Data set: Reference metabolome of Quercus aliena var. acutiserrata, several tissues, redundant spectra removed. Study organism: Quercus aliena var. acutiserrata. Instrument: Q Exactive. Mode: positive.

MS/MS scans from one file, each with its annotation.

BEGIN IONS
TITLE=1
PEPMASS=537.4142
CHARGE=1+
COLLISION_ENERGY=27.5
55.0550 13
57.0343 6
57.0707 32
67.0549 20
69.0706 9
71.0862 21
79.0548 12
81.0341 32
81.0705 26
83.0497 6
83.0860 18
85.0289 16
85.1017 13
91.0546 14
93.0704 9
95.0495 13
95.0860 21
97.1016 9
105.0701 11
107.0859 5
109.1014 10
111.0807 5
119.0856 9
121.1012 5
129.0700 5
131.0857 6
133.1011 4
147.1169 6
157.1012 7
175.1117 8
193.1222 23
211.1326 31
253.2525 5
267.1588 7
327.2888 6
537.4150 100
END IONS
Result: The ion is C32H57O6+. Likely class: Glycerolipids. Estimated probability 0.93.
Peak formulas, by exact mass: 55.0550 C4H7+; 57.0343 C3H5O+; 57.0707 C4H9+; 67.0549 C5H7+; 69.0706 C5H9+; 71.0862 C5H11+; 79.0548 C6H7+; 81.0341 C5H5O+; 81.0705 C6H9+; 83.0497 C5H7O+; 83.0860 C6H11+; 85.0289 C4H5O2+; 85.1017 C6H13+; 91.0546 C7H7+; 93.0704 C7H9+; 95.0495 C6H7O+; 95.0860 C7H11+; 97.1016 C7H13+; 105.0701 C8H9+; 107.0859 C8H11+; 109.1014 C8H13+; 111.0807 C7H11O+; 119.0856 C9H11+; 121.1012 C9H13+; 129.0700 C10H9+; 131.0857 C10H11+; 133.1011 C10H13+; 147.1169 C11H15+; 157.1012 C12H13+; 175.1117 C12H15O+; 193.1222 C12H17O2+; 211.1326 C12H19O3+; 253.2525 C17H33O+; 267.1588 C15H23O4+; 327.2888 C20H39O3+; 537.4150 C32H57O6+ precursor

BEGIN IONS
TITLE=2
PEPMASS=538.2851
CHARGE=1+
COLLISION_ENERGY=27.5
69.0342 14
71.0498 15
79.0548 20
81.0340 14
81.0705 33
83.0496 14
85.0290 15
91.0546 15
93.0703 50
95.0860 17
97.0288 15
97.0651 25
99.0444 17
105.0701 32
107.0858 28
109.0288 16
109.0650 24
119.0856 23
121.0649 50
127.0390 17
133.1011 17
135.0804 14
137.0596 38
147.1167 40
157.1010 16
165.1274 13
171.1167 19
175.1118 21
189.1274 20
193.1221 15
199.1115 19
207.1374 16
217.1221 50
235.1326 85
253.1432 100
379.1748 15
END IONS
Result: C24H44NO12+; most likely C24H40O12 as [M+NH4]+. No structure assigned. Estimated probability 0.94.
Peak formulas, by exact mass: 69.0342 C4H5O+; 71.0498 C4H7O+; 79.0548 C6H7+; 81.0340 C5H5O+; 81.0705 C6H9+; 83.0496 C5H7O+; 85.0290 C4H5O2+; 91.0546 C7H7+; 93.0703 C7H9+; 95.0860 C7H11+; 97.0288 C5H5O2+; 97.0651 C6H9O+; 99.0444 C5H7O2+; 105.0701 C8H9+; 107.0858 C8H11+; 109.0288 C6H5O2+; 109.0650 C7H9O+; 119.0856 C9H11+; 121.0649 C8H9O+; 127.0390 C6H7O3+; 133.1011 C10H13+; 135.0804 C9H11O+; 137.0596 C8H9O2+; 147.1167 C11H15+; 157.1010 C12H13+; 165.1274 C11H17O+; 171.1167 C13H15+; 175.1118 C12H15O+; 189.1274 C13H17O+; 193.1221 C12H17O2+; 199.1115 C14H15O+; 207.1374 C13H19O2+; 217.1221 C14H17O2+; 235.1326 C14H19O3+; 253.1432 C14H21O4+

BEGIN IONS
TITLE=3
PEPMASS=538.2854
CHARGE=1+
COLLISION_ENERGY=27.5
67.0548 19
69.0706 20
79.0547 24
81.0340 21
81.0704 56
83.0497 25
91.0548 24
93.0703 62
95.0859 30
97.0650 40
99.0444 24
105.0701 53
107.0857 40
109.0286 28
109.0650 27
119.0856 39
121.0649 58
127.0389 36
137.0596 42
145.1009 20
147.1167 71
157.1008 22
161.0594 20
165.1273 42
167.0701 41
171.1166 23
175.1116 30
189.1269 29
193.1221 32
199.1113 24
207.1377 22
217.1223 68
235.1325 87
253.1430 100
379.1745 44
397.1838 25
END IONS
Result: C24H44NO12+; most likely C24H40O12 as [M+NH4]+. No structure assigned. Estimated probability 0.94.
Peak formulas, by exact mass: 67.0548 C5H7+; 69.0706 C5H9+; 79.0547 C6H7+; 81.0340 C5H5O+; 81.0704 C6H9+; 83.0497 C5H7O+; 91.0548 C7H7+; 93.0703 C7H9+; 95.0859 C7H11+; 97.0650 C6H9O+; 99.0444 C5H7O2+; 105.0701 C8H9+; 107.0857 C8H11+; 109.0286 C6H5O2+; 109.0650 C7H9O+; 119.0856 C9H11+; 121.0649 C8H9O+; 127.0389 C6H7O3+; 137.0596 C8H9O2+; 145.1009 C11H13+; 147.1167 C11H15+; 157.1008 C12H13+; 161.0594 C10H9O2+; 165.1273 C11H17O+; 167.0701 C9H11O3+; 171.1166 C13H15+; 175.1116 C12H15O+; 189.1269 C13H17O+; 193.1221 C12H17O2+; 199.1113 C14H15O+; 207.1377 C13H19O2+; 217.1223 C14H17O2+; 235.1325 C14H19O3+; 253.1430 C14H21O4+

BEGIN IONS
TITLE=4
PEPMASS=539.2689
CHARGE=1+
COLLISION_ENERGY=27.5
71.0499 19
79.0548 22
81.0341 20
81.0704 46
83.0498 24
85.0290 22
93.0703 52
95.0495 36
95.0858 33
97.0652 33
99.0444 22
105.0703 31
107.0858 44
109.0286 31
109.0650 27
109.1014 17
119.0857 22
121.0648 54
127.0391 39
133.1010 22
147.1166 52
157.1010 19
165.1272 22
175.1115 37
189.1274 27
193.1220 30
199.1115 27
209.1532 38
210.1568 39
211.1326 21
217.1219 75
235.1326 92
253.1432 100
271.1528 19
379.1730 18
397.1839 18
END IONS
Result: C24H43O13+; most likely C24H42O13 as [M+H]+. No structure assigned. Estimated probability 0.76.
Peak formulas, by exact mass: 71.0499 C4H7O+; 79.0548 C6H7+; 81.0341 C5H5O+; 81.0704 C6H9+; 83.0498 C5H7O+; 85.0290 C4H5O2+; 93.0703 C7H9+; 95.0495 C6H7O+; 95.0858 C7H11+; 97.0652 C6H9O+; 99.0444 C5H7O2+; 105.0703 C8H9+; 107.0858 C8H11+; 109.0286 C6H5O2+; 109.0650 C7H9O+; 109.1014 C8H13+; 119.0857 C9H11+; 121.0648 C8H9O+; 127.0391 C6H7O3+; 133.1010 C10H13+; 147.1166 C11H15+; 157.1010 C12H13+; 165.1272 C11H17O+; 175.1115 C12H15O+; 189.1274 C13H17O+; 193.1220 C12H17O2+; 199.1115 C14H15O+; 209.1532 C13H21O2+; 211.1326 C12H19O3+; 217.1219 C14H17O2+; 235.1326 C14H19O3+; 253.1432 C14H21O4+

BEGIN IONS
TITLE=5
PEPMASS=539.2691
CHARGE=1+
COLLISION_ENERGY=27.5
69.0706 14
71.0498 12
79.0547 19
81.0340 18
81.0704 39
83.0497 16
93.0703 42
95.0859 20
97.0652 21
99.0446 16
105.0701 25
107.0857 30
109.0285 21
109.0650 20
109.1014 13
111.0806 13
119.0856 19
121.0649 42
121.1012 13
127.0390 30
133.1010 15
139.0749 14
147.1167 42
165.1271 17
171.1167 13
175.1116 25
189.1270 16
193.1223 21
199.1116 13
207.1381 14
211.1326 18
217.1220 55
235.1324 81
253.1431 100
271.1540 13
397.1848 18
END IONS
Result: C24H43O13+; most likely C24H42O13 as [M+H]+. No structure assigned. Estimated probability 0.76.
Peak formulas, by exact mass: 69.0706 C5H9+; 71.0498 C4H7O+; 79.0547 C6H7+; 81.0340 C5H5O+; 81.0704 C6H9+; 83.0497 C5H7O+; 93.0703 C7H9+; 95.0859 C7H11+; 97.0652 C6H9O+; 99.0446 C5H7O2+; 105.0701 C8H9+; 107.0857 C8H11+; 109.0285 C6H5O2+; 109.0650 C7H9O+; 109.1014 C8H13+; 111.0806 C7H11O+; 119.0856 C9H11+; 121.0649 C8H9O+; 121.1012 C9H13+; 127.0390 C6H7O3+; 133.1010 C10H13+; 139.0749 C8H11O2+; 147.1167 C11H15+; 165.1271 C11H17O+; 171.1167 C13H15+; 175.1116 C12H15O+; 189.1270 C13H17O+; 193.1223 C12H17O2+; 199.1116 C14H15O+; 207.1381 C13H19O2+; 211.1326 C12H19O3+; 217.1220 C14H17O2+; 235.1324 C14H19O3+; 253.1431 C14H21O4+; 271.1540 C14H23O5+

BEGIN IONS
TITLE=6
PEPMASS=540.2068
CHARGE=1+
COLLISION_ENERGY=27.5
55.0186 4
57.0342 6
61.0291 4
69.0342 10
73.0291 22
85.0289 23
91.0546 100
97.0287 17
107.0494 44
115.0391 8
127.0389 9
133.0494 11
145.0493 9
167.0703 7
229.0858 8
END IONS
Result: C25H34NO12+; most likely C25H30O12 as [M+NH4]+. No structure assigned. Estimated probability 0.98.
Peak formulas, by exact mass: 57.0342 C3H5O+; 61.0291 C2H5O2+; 69.0342 C4H5O+; 73.0291 C3H5O2+; 85.0289 C4H5O2+; 91.0546 C7H7+; 97.0287 C5H5O2+; 107.0494 C7H7O+; 115.0391 C5H7O3+; 127.0389 C6H7O3+; 133.0494 C5H9O4+; 145.0493 C6H9O4+; 167.0703 C9H11O3+; 229.0858 C14H13O3+

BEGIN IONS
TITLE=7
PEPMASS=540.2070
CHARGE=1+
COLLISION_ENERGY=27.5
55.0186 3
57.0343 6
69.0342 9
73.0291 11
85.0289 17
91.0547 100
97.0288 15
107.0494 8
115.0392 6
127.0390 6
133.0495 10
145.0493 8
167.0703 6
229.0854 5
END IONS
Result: C25H34NO12+; most likely C25H30O12 as [M+NH4]+. No structure assigned. Estimated probability 0.98.
Peak formulas, by exact mass: 57.0343 C3H5O+; 69.0342 C4H5O+; 73.0291 C3H5O2+; 85.0289 C4H5O2+; 91.0547 C7H7+; 97.0288 C5H5O2+; 107.0494 C7H7O+; 115.0392 C5H7O3+; 127.0390 C6H7O3+; 133.0495 C5H9O4+; 145.0493 C6H9O4+; 167.0703 C9H11O3+; 229.0854 C14H13O3+

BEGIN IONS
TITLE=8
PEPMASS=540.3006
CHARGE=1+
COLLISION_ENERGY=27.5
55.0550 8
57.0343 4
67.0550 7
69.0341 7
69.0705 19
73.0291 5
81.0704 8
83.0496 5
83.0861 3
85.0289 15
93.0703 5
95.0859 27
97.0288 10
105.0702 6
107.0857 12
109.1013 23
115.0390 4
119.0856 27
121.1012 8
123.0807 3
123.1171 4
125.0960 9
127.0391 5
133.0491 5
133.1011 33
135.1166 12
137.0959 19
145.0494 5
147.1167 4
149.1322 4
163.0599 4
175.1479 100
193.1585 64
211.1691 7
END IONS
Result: C24H46NO12+; most likely C24H42O12 as [M+NH4]+. No structure assigned. Estimated probability 0.99.
Peak formulas, by exact mass: 55.0550 C4H7+; 57.0343 C3H5O+; 67.0550 C5H7+; 69.0341 C4H5O+; 69.0705 C5H9+; 73.0291 C3H5O2+; 81.0704 C6H9+; 83.0496 C5H7O+; 85.0289 C4H5O2+; 93.0703 C7H9+; 95.0859 C7H11+; 97.0288 C5H5O2+; 105.0702 C8H9+; 107.0857 C8H11+; 109.1013 C8H13+; 115.0390 C5H7O3+; 119.0856 C9H11+; 121.1012 C9H13+; 125.0960 C8H13O+; 127.0391 C6H7O3+; 133.0491 C5H9O4+; 133.1011 C10H13+; 135.1166 C10H15+; 137.0959 C9H13O+; 145.0494 C6H9O4+; 147.1167 C11H15+; 175.1479 C13H19+; 193.1585 C13H21O+; 211.1691 C13H23O2+

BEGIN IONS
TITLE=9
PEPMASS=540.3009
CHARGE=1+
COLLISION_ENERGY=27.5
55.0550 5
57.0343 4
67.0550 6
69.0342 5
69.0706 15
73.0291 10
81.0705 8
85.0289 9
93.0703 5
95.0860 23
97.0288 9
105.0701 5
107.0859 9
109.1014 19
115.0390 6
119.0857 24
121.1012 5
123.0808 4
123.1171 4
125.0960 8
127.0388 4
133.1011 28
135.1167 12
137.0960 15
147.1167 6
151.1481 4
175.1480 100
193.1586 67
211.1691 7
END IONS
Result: Level 3: related to the [M+NH4]+ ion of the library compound, CC(C=CC1(O)C(C)CC(=O)CC1(C)C)OC1OC(COC2OCC(O)C(O)C2O)C(O)C(O)C1O, with +H2 (+2.0157 Da). Formula C24H42O12, [M+NH4]+. Treat the relationship as a lead only.
Peak formulas, by exact mass: 55.0550 C4H7+; 57.0343 C3H5O+; 67.0550 C5H7+; 69.0342 C4H5O+; 69.0706 C5H9+; 81.0705 C6H9+; 85.0289 C4H5O2+; 93.0703 C7H9+; 95.0860 C7H11+; 97.0288 C5H5O2+; 105.0701 C8H9+; 107.0859 C8H11+; 109.1014 C8H13+; 115.0390 C5H7O3+; 119.0857 C9H11+; 121.1012 C9H13+; 123.0808 C8H11O+; 123.1171 C9H15+; 125.0960 C8H13O+; 133.1011 C10H13+; 135.1167 C10H15+; 137.0960 C9H13O+; 147.1167 C11H15+; 151.1481 C11H19+; 175.1480 C13H19+; 193.1586 C13H21O+; 211.1691 C13H23O2+

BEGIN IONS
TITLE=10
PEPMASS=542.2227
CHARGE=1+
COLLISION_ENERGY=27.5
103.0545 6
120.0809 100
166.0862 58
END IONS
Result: Tentative composition C25H36NO12+. Estimated probability 0.63.
Peak formulas, by exact mass: 103.0545 C8H7+; 120.0809 C8H10N+; 166.0862 C9H12NO2+

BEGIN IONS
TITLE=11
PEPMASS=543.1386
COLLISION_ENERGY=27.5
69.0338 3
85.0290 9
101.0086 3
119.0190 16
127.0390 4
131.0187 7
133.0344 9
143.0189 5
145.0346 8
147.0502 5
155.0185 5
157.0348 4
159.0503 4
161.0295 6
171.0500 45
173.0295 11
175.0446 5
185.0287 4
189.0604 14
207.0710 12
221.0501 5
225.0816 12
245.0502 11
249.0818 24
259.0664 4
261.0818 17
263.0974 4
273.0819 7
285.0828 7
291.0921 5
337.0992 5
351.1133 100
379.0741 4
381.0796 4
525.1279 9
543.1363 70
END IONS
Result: Not annotated.

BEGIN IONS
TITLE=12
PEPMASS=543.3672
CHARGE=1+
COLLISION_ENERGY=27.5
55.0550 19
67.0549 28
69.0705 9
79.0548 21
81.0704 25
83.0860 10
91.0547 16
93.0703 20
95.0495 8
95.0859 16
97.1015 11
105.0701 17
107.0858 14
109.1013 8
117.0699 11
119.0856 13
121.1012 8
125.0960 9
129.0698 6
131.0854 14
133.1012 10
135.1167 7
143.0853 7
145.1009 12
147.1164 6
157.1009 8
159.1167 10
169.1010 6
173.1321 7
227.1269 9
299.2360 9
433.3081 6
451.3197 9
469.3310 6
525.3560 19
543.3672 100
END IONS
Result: The ion is C33H51O6+. Estimated probability 0.98.
Peak formulas, by exact mass: 55.0550 C4H7+; 67.0549 C5H7+; 69.0705 C5H9+; 79.0548 C6H7+; 81.0704 C6H9+; 83.0860 C6H11+; 91.0547 C7H7+; 93.0703 C7H9+; 95.0495 C6H7O+; 95.0859 C7H11+; 97.1015 C7H13+; 105.0701 C8H9+; 107.0858 C8H11+; 109.1013 C8H13+; 117.0699 C9H9+; 119.0856 C9H11+; 121.1012 C9H13+; 125.0960 C8H13O+; 129.0698 C10H9+; 131.0854 C10H11+; 133.1012 C10H13+; 135.1167 C10H15+; 143.0853 C11H11+; 145.1009 C11H13+; 147.1164 C11H15+; 157.1009 C12H13+; 159.1167 C12H15+; 169.1010 C13H13+; 173.1321 C13H17+; 451.3197 C30H43O3+ (C3H8O3 lost); 469.3310 C30H45O4+ (C3H6O2 lost); 543.3672 C33H51O6+ precursor

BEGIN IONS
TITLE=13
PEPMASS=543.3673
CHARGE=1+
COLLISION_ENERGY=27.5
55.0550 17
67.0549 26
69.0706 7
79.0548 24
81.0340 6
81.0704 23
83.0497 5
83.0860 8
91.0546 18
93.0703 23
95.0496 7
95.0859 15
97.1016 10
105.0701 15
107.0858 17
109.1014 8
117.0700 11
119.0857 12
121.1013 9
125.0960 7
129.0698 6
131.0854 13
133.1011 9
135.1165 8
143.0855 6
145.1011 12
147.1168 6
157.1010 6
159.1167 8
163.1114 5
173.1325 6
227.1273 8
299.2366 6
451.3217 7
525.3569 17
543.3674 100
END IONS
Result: The ion is C33H51O6+. Estimated probability 0.98.
Peak formulas, by exact mass: 55.0550 C4H7+; 67.0549 C5H7+; 69.0706 C5H9+; 79.0548 C6H7+; 81.0340 C5H5O+; 81.0704 C6H9+; 83.0497 C5H7O+; 83.0860 C6H11+; 91.0546 C7H7+; 93.0703 C7H9+; 95.0496 C6H7O+; 95.0859 C7H11+; 97.1016 C7H13+; 105.0701 C8H9+; 107.0858 C8H11+; 109.1014 C8H13+; 117.0700 C9H9+; 119.0857 C9H11+; 121.1013 C9H13+; 125.0960 C8H13O+; 129.0698 C10H9+; 131.0854 C10H11+; 133.1011 C10H13+; 135.1165 C10H15+; 143.0855 C11H11+; 145.1011 C11H13+; 147.1168 C11H15+; 157.1010 C12H13+; 159.1167 C12H15+; 163.1114 C11H15O+; 173.1325 C13H17+; 227.1273 C12H19O4+; 299.2366 C21H31O+; 451.3217 C30H43O3+ (C3H8O3 lost); 525.3569 C33H49O5+ (H2O lost); 543.3674 C33H51O6+ precursor

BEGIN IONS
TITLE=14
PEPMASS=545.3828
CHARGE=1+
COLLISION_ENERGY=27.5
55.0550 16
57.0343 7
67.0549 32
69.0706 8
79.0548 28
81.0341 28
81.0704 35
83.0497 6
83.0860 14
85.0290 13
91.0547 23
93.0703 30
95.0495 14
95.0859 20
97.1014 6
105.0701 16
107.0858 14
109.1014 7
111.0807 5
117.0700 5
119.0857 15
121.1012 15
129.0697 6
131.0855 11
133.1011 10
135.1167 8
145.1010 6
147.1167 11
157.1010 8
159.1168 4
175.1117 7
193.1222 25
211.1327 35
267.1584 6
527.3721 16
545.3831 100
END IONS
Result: The ion is C33H53O6+. Estimated probability 0.94.
Peak formulas, by exact mass: 55.0550 C4H7+; 57.0343 C3H5O+; 67.0549 C5H7+; 69.0706 C5H9+; 79.0548 C6H7+; 81.0341 C5H5O+; 81.0704 C6H9+; 83.0497 C5H7O+; 83.0860 C6H11+; 85.0290 C4H5O2+; 91.0547 C7H7+; 93.0703 C7H9+; 95.0495 C6H7O+; 95.0859 C7H11+; 97.1014 C7H13+; 105.0701 C8H9+; 107.0858 C8H11+; 109.1014 C8H13+; 111.0807 C7H11O+; 117.0700 C9H9+; 119.0857 C9H11+; 121.1012 C9H13+; 129.0697 C10H9+; 131.0855 C10H11+; 133.1011 C10H13+; 135.1167 C10H15+; 145.1010 C11H13+; 147.1167 C11H15+; 157.1010 C12H13+; 159.1168 C12H15+; 175.1117 C12H15O+; 193.1222 C12H17O2+; 211.1327 C12H19O3+; 267.1584 C15H23O4+; 527.3721 C33H51O5+ (H2O lost); 545.3831 C33H53O6+ precursor

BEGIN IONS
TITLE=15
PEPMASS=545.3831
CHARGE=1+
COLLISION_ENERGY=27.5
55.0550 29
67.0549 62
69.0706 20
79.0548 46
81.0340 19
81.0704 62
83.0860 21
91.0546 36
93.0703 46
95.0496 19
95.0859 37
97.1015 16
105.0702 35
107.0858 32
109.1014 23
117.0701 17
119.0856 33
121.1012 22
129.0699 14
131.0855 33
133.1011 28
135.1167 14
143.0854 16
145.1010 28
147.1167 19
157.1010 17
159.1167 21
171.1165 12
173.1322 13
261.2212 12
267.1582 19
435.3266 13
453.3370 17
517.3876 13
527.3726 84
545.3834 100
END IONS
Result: The ion is C33H53O6+. Estimated probability 0.94.
Peak formulas, by exact mass: 55.0550 C4H7+; 67.0549 C5H7+; 69.0706 C5H9+; 79.0548 C6H7+; 81.0340 C5H5O+; 81.0704 C6H9+; 83.0860 C6H11+; 91.0546 C7H7+; 93.0703 C7H9+; 95.0496 C6H7O+; 95.0859 C7H11+; 97.1015 C7H13+; 105.0702 C8H9+; 107.0858 C8H11+; 109.1014 C8H13+; 117.0701 C9H9+; 119.0856 C9H11+; 121.1012 C9H13+; 129.0699 C10H9+; 131.0855 C10H11+; 133.1011 C10H13+; 135.1167 C10H15+; 143.0854 C11H11+; 145.1010 C11H13+; 147.1167 C11H15+; 157.1010 C12H13+; 159.1167 C12H15+; 171.1165 C13H15+; 173.1322 C13H17+; 261.2212 C18H29O+; 435.3266 C30H43O2+; 453.3370 C30H45O3+ (C3H8O3 lost); 517.3876 C32H53O5+ (CO lost); 527.3726 C33H51O5+ (H2O lost); 545.3834 C33H53O6+ precursor

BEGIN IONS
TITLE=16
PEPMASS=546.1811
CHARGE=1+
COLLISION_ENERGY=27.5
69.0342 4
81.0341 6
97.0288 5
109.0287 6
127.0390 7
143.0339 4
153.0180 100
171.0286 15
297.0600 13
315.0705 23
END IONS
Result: The ion is C23H32NO14+. Estimated probability 1.00.
Peak formulas, by exact mass: 81.0341 C5H5O+; 97.0288 C5H5O2+; 109.0287 C6H5O2+; 127.0390 C6H7O3+; 143.0339 C6H7O4+; 153.0180 C7H5O4+; 171.0286 C7H7O5+; 297.0600 C13H13O8+; 315.0705 C13H15O9+

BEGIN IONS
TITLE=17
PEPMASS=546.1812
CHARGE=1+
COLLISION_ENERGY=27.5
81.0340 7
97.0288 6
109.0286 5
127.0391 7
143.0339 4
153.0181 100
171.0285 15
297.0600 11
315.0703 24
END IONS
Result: The ion is C23H32NO14+. Estimated probability 1.00.
Peak formulas, by exact mass: 81.0340 C5H5O+; 97.0288 C5H5O2+; 109.0286 C6H5O2+; 127.0391 C6H7O3+; 143.0339 C6H7O4+; 153.0181 C7H5O4+; 171.0285 C7H7O5+; 297.0600 C13H13O8+; 315.0703 C13H15O9+

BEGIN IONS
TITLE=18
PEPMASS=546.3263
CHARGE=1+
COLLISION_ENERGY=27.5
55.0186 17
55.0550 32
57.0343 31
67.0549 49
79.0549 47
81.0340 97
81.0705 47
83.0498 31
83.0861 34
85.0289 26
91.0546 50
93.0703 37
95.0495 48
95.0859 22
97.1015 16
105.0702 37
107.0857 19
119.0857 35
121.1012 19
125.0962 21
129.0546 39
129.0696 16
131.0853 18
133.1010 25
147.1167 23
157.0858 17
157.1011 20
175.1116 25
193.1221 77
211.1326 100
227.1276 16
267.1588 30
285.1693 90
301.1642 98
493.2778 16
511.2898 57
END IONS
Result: C27H48NO10+; most likely C27H44O10 as [M+NH4]+. No structure assigned. Estimated probability 0.96.
Peak formulas, by exact mass: 55.0186 C3H3O+; 55.0550 C4H7+; 57.0343 C3H5O+; 67.0549 C5H7+; 79.0549 C6H7+; 81.0340 C5H5O+; 81.0705 C6H9+; 83.0498 C5H7O+; 83.0861 C6H11+; 85.0289 C4H5O2+; 91.0546 C7H7+; 93.0703 C7H9+; 95.0495 C6H7O+; 95.0859 C7H11+; 97.1015 C7H13+; 105.0702 C8H9+; 107.0857 C8H11+; 119.0857 C9H11+; 121.1012 C9H13+; 125.0962 C8H13O+; 129.0546 C6H9O3+; 129.0696 C10H9+; 131.0853 C10H11+; 133.1010 C10H13+; 147.1167 C11H15+; 157.0858 C8H13O3+; 157.1011 C12H13+; 175.1116 C12H15O+; 193.1221 C12H17O2+; 211.1326 C12H19O3+; 227.1276 C12H19O4+; 267.1588 C15H23O4+; 285.1693 C15H25O5+; 301.1642 C15H25O6+; 511.2898 C27H43O9+ (H2O + NH3 lost)
